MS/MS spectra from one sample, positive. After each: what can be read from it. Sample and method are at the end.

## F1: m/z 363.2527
55.054|3  57.070|100 [C4H9+]  67.054|3  69.070|7 [C5H9+]  71.085|3  81.070|6 [C6H9+]  83.085|5 [C6H11+]  85.101|2  89.059|6  93.070|3  95.085|9 [C7H11+]  97.101|5 [C7H13+]  99.116|8 [C7H15+]  107.085|4  109.101|8 [C8H13+]  119.085|3  121.101|4 [C9H13+]  123.116|4  133.086|2  133.101|4  135.116|5 [C10H15+]  137.096|4 [C9H13O+]  137.132|2  147.116|4  149.023|66 [C8H5O3+]  149.132|2  151.148|3  161.132|3  163.111|3  167.034|3  217.195|5 [C16H25+ (C6H10O4 lost)]  235.204|4  299.257|5  303.267|10  331.262|32  363.250|4 [C22H35O4+ precursor]
Assignment: Composition C22H35O4+; not identified further. Likely class: Benzene and substituted derivatives. tR 11.9 min.
Candidates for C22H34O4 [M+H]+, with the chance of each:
  Diisoheptyl phthalate, CC(C)CCCCOC(=O)c1ccccc1C(=O)OCCCCC(C)C: 0.09
  Diheptyl phthalate, CCCCCCCOC(=O)c1ccccc1C(=O)OCCCCCCC: 0.03
  something else: 0.88

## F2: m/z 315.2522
55.054|12 [C4H7+]  57.070|30 [C4H9+]  67.054|29 [C5H7+]  69.070|42 [C5H9+]  71.085|18 [C5H11+]  81.070|55 [C6H9+]  83.085|43 [C6H11+]  85.101|9 [C6H13+]  93.070|19 [C7H9+]  95.085|58 [C7H11+]  97.064|19 [C6H9O+]  97.101|35 [C7H13+]  107.085|27 [C8H11+]  109.101|44 [C8H13+]  111.080|16 [C7H11O+]  111.116|16 [C8H15+]  121.101|46 [C9H13+ (C9H22O4 lost)]  123.116|33 [C9H15+ (C9H20O4 lost)]  125.096|18 [C8H13O+ (C10H22O3 lost)]  125.132|8 [C9H17+ (C9H18O4 lost)]  133.101|12  135.116|47 [C10H15+ (C8H20O4 lost)]  137.132|8 [C10H17+ (C8H18O4 lost)]  139.111|12 [C9H15O+ (C9H20O3 lost)]  141.127|7  149.132|36 [C11H17+ (C7H18O4 lost)]  153.127|9 [C10H17O+ (C8H18O3 lost)]  163.148|11 [C12H19+ (C6H16O4 lost)]  205.194|83 [C15H25+ (C3H10O4 lost)]  215.179|14  223.205|62 [C15H27O+ (C3H8O3 lost)]  233.189|8  251.200|18  255.231|25  269.210|6  301.236|100
Assignment: Level 3: related to MG 18:1, with -C3H6 (-42.0470 Da). (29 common, 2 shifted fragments) Likely C18H34O4, observed as [M+H]+. Reads as C3H6 fewer (shorter chain). The link is tentative. tR 11.5 min.

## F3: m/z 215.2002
53.002|1  55.054|12 [C4H7+ (C9H20O2 lost)]  57.033|1  57.070|49 [C4H9+ (C9H18O2 lost)]  59.049|6 [C3H7O+ (C10H20O lost)]  67.054|3 [C5H7+ (C8H20O2 lost)]  69.070|13 [C5H9+ (C8H18O2 lost)]  71.049|5 [C4H7O+ (C9H20O lost)]  71.085|25 [C5H11+ (C8H16O2 lost)]  73.065|7 [C4H9O+ (C9H18O lost)]  81.070|5 [C6H9+ (C7H18O2 lost)]  83.049|2  83.085|12 [C6H11+ (C7H16O2 lost)]  85.064|2  85.101|7 [C6H13+ (C7H14O2 lost)]  89.059|7  93.070|2  95.085|6 [C7H11+ (C6H16O2 lost)]  97.064|2 [C6H9O+ (C7H18O lost)]  97.101|7 [C7H13+ (C6H14O2 lost)]  101.059|3 [C5H9O2+ (C8H18 lost)]  103.075|47 [C5H11O2+ (C8H16 lost)]  107.085|2 [C8H11+ (C5H16O2 lost)]  109.101|3 [C8H13+ (C5H14O2 lost)]  111.080|2 [C7H11O+ (C6H16O lost)]  115.075|1  117.091|24 [C6H13O2+ (C7H14 lost)]  121.101|3  123.116|1  125.096|1  131.106|8 [C7H15O2+ (C6H12 lost)]  145.122|2 [C8H17O2+ (C5H10 lost)]  159.117|1  159.138|1  163.148|2 [C12H19+ (CH8O2 lost)]  215.200|100 [C13H27O2+ precursor]
Assignment: Ion C13H27O2+, likely [M+H]+ of C13H26O2; structure open. Likely class: Fatty Acyls. tR 11.6 min.
Candidates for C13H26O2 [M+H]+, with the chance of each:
  Methyl laurate, CCCCCCCCCCCC(=O)OC: 0.36
  something else: 0.64

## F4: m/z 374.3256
57.070|15 [C4H9+]  69.070|21 [C5H9+]  71.085|9 [C5H11+]  81.070|14 [C6H9+]  83.085|19 [C6H11+]  85.101|8 [C6H13+]  95.085|26 [C7H11+]  97.101|19 [C7H13+]  109.101|29 [C8H13+]  111.080|13 [C7H11O+]  111.116|8 [C8H15+]  121.101|9 [C9H13+]  123.116|100 [C9H15+]  125.095|5 [C8H13O+]  129.091|5 [C7H13O2+]  135.116|7 [C10H15+]  137.132|9 [C10H17+]  139.111|8 [C9H15O+]  143.106|8 [C8H15O2+]  149.132|6 [C11H17+]  151.148|6 [C11H19+]  153.127|5 [C10H17O+]  157.122|7 [C9H17O2+]  163.147|12 [C12H19+]  167.143|5 [C11H19O+]  169.122|6 [C10H17O2+]  177.163|7 [C13H21+ (C8H23NO4 lost)]  181.158|7 [C12H21O+ (C9H23NO3 lost)]  247.241|17 [C18H31+ (C3H13NO4 lost)]  265.252|25 [C18H33O+ (C3H11NO3 lost)]  275.237|8 [C19H31O+ (C2H13NO3 lost)]  293.246|8 [C19H33O2+ (C2H11NO2 lost)]  297.278|38 [C19H37O2+ (C2H7NO2 lost)]  307.262|23 [C20H35O2+ (CH9NO2 lost)]  325.273|7 [C20H37O3+ (CH7NO lost)]  343.284|10 [C20H39O4+ (CH5N lost)]
Assignment: Ion C21H44NO4+, likely [M+NH4]+ of C21H40O4; structure open. tR 11.9 min.

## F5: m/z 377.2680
57.070|34 [C4H9+]  67.054|9 [C5H7+]  69.070|19 [C5H9+]  71.085|5 [C5H11+]  79.054|7 [C6H7+]  81.070|15 [C6H9+]  83.085|8 [C6H11+]  85.064|30 [C5H9O+]  89.059|21  93.070|12 [C7H9+]  95.085|15 [C7H11+]  97.064|13 [C6H9O+]  97.101|5 [C7H13+]  107.085|12 [C8H11+]  109.101|10 [C8H13+]  111.080|5 [C7H11O+]  121.101|8 [C9H13+]  123.116|5 [C9H15+]  133.085|8  135.116|39 [C10H15+]  153.127|26 [C10H17O+]  163.075|4  163.111|11 [C11H15O+]  165.127|6 [C11H17O+]  177.127|7 [C12H17O+]  181.122|5 [C11H17O2+ (C12H20O2 lost)]  185.153|4 [C11H21O2+ (C12H16O2 lost)]  191.106|50 [C12H15O2+ (C11H22O2 lost)]  195.122|10  203.142|12 [C14H19O+ (C9H18O3 lost)]  231.158|47 [C12H23O4+ (C11H14 lost)]  261.184|95 [C17H25O2+ (C6H12O2 lost)]  317.247|15 [C21H33O2+ (C2H4O2 lost)]  345.241|100 [C22H33O3+ (CH4O lost)]  345.277|6  377.265|34 [C23H37O4+ precursor]
Assignment: Composition C23H37O4+; not identified further. tR 12.0 min.

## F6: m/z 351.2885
55.018|15 [C3H3O+]  55.054|45 [C4H7+]  57.070|18 [C4H9+]  67.054|22 [C5H7+]  69.070|100 [C5H9+]  71.085|11 [C5H11+]  81.070|43 [C6H9+]  83.085|65 [C6H11+]  93.069|18 [C7H9+]  95.085|49 [C7H11+]  97.064|9 [C6H9O+]  97.101|57 [C7H13+]  105.070|10 [C8H9+]  107.085|21 [C8H11+]  109.101|31 [C8H13+]  111.080|15 [C7H11O+]  111.116|29 [C8H15+]  119.085|13 [C9H11+]  121.101|20 [C9H13+]  123.116|17 [C9H15+]  125.096|8 [C8H13O+]  133.101|17 [C10H13+]  135.116|20 [C10H15+]  137.132|8 [C10H17+]  139.111|8 [C9H15O+]  147.116|13 [C11H15+]  149.132|14 [C11H17+]  151.111|7 [C10H15O+]  161.132|10 [C12H17+ (C10H22O3 lost)]  163.148|9 [C12H19+ (C10H20O3 lost)]  175.147|10 [C13H19+ (C9H20O3 lost)]  177.163|8 [C13H21+ (C9H18O3 lost)]  273.257|9 [C20H33+ (C2H6O3 lost)]  291.268|26 [C20H35O+ (C2H4O2 lost)]  319.262|39 [C21H35O2+ (CH4O lost)]  333.278|10 [C22H37O2+ (H2O lost)]
Assignment: Composition C22H39O3+; not identified further. tR 11.8 min.

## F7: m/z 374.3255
55.054|12 [C4H7+]  57.070|29 [C4H9+]  67.054|32 [C5H7+]  69.070|35 [C5H9+]  71.086|19 [C5H11+]  81.070|67 [C6H9+]  83.085|41 [C6H11+]  85.101|13 [C6H13+]  93.070|11 [C7H9+]  95.085|80 [C7H11+]  97.065|14 [C6H9O+]  97.101|42 [C7H13+]  107.085|20 [C8H11+]  109.101|56 [C8H13+]  111.080|13 [C7H11O+]  111.117|20 [C8H15+]  119.085|10 [C9H11+]  121.101|46 [C9H13+]  123.116|36 [C9H15+]  135.116|38 [C10H15+]  137.132|28 [C10H17+]  139.111|10 [C9H15O+]  149.132|40 [C11H17+]  151.148|18 [C11H19+]  163.148|19 [C12H19+]  165.164|10 [C12H21+]  167.142|10 [C11H19O+]  191.179|11 [C14H23+ (C7H21NO4 lost)]  247.241|68 [C18H31+ (C3H13NO4 lost)]  257.226|17 [C19H29+ (C2H15NO4 lost)]  265.252|100 [C18H33O+ (C3H11NO3 lost)]  275.235|23 [C19H31O+ (C2H13NO3 lost)]  293.246|49 [C19H33O2+ (C2H11NO2 lost)]  297.278|97 [C19H37O2+ (C2H7NO2 lost)]  307.262|69 [C20H35O2+ (CH9NO2 lost)]  343.284|32 [C20H39O4+ (CH5N lost)]
Assignment: Composition C21H44NO4+; not identified further. Likely class: Fatty Acyls. tR 12.3 min.

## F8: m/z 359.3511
55.054|13 [C4H7+]  57.070|69 [C4H9+]  59.049|2  59.990|2  69.070|4  71.085|42 [C5H11+]  73.064|3  83.085|9 [C6H11+]  85.101|27 [C6H13+]  88.021|4  89.059|100  96.921|2  97.101|3  99.116|3  101.096|20 [C6H13O+]  107.070|55 [C4H11O3+]  111.116|2  116.052|16  122.924|2  127.148|1  130.086|2  142.122|1  145.122|5 [C8H17O2+]  163.132|14 [C8H19O3+ (C14H28 lost)]  172.115|6  359.351|2 [C22H47O3+ precursor]
Assignment: Composition C22H47O3+; not identified further. Likely class: Organooxygen compounds. tR 13.9 min.

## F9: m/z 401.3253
55.054|5 [C4H7+]  57.070|6 [C4H9+]  67.054|16 [C5H7+]  69.070|16 [C5H9+]  71.085|3  79.054|8 [C6H7+]  81.070|25 [C6H9+]  83.085|18 [C6H11+]  93.069|17 [C7H9+]  95.085|27 [C7H11+]  97.064|6 [C6H9O+]  97.101|15 [C7H13+]  105.069|6 [C8H9+]  107.085|15 [C8H11+]  109.101|19 [C8H13+]  111.080|4  111.117|7 [C8H15+]  119.085|5 [C9H11+]  121.101|33 [C9H13+]  123.116|10 [C9H15+]  125.096|3  133.101|8 [C10H13+]  135.116|23 [C10H15+]  137.096|4  137.132|4  147.116|5 [C11H15+]  149.132|10 [C11H17+]  161.132|5 [C12H17+]  163.148|5 [C12H19+]  175.148|5 [C13H19+]  177.163|4  273.257|13 [C20H33+ (C3H12O5 lost)]  291.267|17 [C20H35O+ (C3H10O4 lost)]  301.251|15 [C21H33O+ (C2H12O4 lost)]  319.262|100 [C21H35O2+ (C2H10O3 lost)]  351.288|22 [C22H39O3+ (CH6O2 lost)]
Assignment: Ion C23H45O5+, likely [M+H]+ of C23H44O5; structure open. tR 11.9 min.

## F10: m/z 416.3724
57.070|13 [C4H9+]  69.070|20 [C5H9+]  71.085|12 [C5H11+]  81.070|13 [C6H9+]  83.085|13 [C6H11+]  85.101|9 [C6H13+]  95.085|29 [C7H11+]  97.101|14 [C7H13+]  109.101|30 [C8H13+]  111.080|10 [C7H11O+]  111.117|14 [C8H15+]  121.101|7 [C9H13+]  123.116|100 [C9H15+]  125.132|7 [C9H17+]  129.090|6 [C7H13O2+]  135.116|5 [C10H15+]  137.132|9 [C10H17+]  139.111|8 [C9H15O+]  143.106|6 [C8H15O2+]  151.148|6 [C11H19+]  153.127|6 [C10H17O+]  157.122|6 [C9H17O2+]  163.148|8 [C12H19+]  165.163|9 [C12H21+]  167.143|6 [C11H19O+]  177.164|6 [C13H21+]  179.142|5 [C12H19O+]  181.158|6 [C12H21O+]  185.153|6 [C11H21O2+]  205.194|6 [C15H25+]  211.169|8 [C13H23O2+]  289.288|7 [C21H37+ (C3H13NO4 lost)]  307.297|10  335.294|8 [C22H39O2+ (C2H11NO2 lost)]  339.324|26 [C22H43O2+ (C2H7NO2 lost)]  349.309|17 [C23H41O2+ (CH9NO2 lost)]
Assignment: Ion C24H50NO4+, likely [M+NH4]+ of C24H46O4; structure open. Likely class: Fatty Acyls. tR 12.7 min.

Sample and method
Source given for the study: environmental samples
Material: algae extract 5% in marine DOM
Method: laboratory 16
Extract: PPL solid-phase extraction
Project: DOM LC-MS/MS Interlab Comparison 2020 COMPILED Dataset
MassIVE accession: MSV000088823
